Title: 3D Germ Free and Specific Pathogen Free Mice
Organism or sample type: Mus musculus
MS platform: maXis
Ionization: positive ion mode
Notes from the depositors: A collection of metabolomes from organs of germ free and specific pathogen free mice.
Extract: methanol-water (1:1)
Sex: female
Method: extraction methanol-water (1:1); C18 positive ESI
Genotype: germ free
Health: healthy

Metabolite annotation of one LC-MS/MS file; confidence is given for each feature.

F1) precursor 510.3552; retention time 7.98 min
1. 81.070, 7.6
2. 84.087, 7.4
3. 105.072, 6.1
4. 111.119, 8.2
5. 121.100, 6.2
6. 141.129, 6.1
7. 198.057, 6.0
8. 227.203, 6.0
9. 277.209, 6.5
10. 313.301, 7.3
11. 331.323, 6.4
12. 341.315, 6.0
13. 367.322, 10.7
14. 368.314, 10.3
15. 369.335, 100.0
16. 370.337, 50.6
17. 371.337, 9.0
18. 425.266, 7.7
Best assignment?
LPE 20:0, C25H52NO7P, [M+H]+; lysophosphatidylethanolamine by its class-specific fragments. Branching and the place of the chain on the backbone are not determined.
Fragment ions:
- 425.266 C20H42O7P+ (loss of C5H11N)
- 369.335 C23H45O3+
- 368.314 C22H42NO3+
- 367.322 C23H43O3+
- 81.070 C6H9+

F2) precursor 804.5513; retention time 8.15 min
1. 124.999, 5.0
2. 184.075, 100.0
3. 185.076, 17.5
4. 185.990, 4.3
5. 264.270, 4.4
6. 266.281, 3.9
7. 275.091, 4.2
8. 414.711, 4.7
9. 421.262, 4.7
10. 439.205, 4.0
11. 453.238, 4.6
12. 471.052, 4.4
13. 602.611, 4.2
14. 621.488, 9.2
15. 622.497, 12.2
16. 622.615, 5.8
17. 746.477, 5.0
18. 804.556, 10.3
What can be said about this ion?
[M+H]+ of PC 38:7, C46H78NO8P. Estimated probability 0.91.
Fragment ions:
- 804.556 C46H79NO8P+ precursor
- 746.477 C42H69NO8P+ (loss of C4H10)
- 453.238 C24H38O6P+
- 275.091 C15H15O5+
- 264.270 C18H34N+
- 124.999 C2H6O4P+

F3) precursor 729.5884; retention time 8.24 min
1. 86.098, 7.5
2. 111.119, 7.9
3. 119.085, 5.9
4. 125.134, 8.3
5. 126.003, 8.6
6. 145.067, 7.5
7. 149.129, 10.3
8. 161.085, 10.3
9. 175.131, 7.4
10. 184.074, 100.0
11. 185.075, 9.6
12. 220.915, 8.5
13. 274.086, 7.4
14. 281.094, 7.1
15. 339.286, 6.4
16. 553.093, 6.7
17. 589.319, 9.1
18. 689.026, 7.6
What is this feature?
sphingomyelin; SM 36:2;O2; C41H81N2O6P; [M+H]+. Only the total of carbons and double bonds is known.
Fragment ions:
- 149.129 C6H17N2O2+
- 119.085 C9H11+

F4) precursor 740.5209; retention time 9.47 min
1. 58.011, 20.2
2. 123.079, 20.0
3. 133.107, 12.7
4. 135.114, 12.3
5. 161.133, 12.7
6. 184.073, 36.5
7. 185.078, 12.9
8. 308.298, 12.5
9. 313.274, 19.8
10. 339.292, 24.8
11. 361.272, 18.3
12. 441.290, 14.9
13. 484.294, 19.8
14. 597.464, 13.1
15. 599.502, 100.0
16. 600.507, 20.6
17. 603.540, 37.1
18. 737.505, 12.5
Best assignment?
Composition C41H75NO8P+; not identified further. Class: Glycerophospholipids. Estimated probability 0.99.
Fragment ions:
- 599.502 C39H67O4+
- 597.464 C35H66O5P+
- 484.294 C26H45O6P+•
- 361.272 C23H37O3+
- 339.292 C24H37N+•
- 313.274 C19H37O3+
- 161.133 C12H17+

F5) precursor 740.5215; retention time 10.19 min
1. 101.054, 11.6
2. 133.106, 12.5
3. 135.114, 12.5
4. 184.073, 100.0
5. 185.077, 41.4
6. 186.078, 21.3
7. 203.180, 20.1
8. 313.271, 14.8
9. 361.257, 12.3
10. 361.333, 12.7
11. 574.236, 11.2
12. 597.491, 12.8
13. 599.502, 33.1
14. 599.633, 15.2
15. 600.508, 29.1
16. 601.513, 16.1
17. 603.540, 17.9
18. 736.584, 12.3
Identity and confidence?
Composition C41H75NO8P+; not identified further. Class: Glycerophospholipids. Estimated probability 0.93.
Fragment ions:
- 600.508 C39H68O4+•
- 599.502 C39H67O4+
- 597.491 C39H65O4+
- 361.333 C21H45O4+
- 203.180 C15H23+
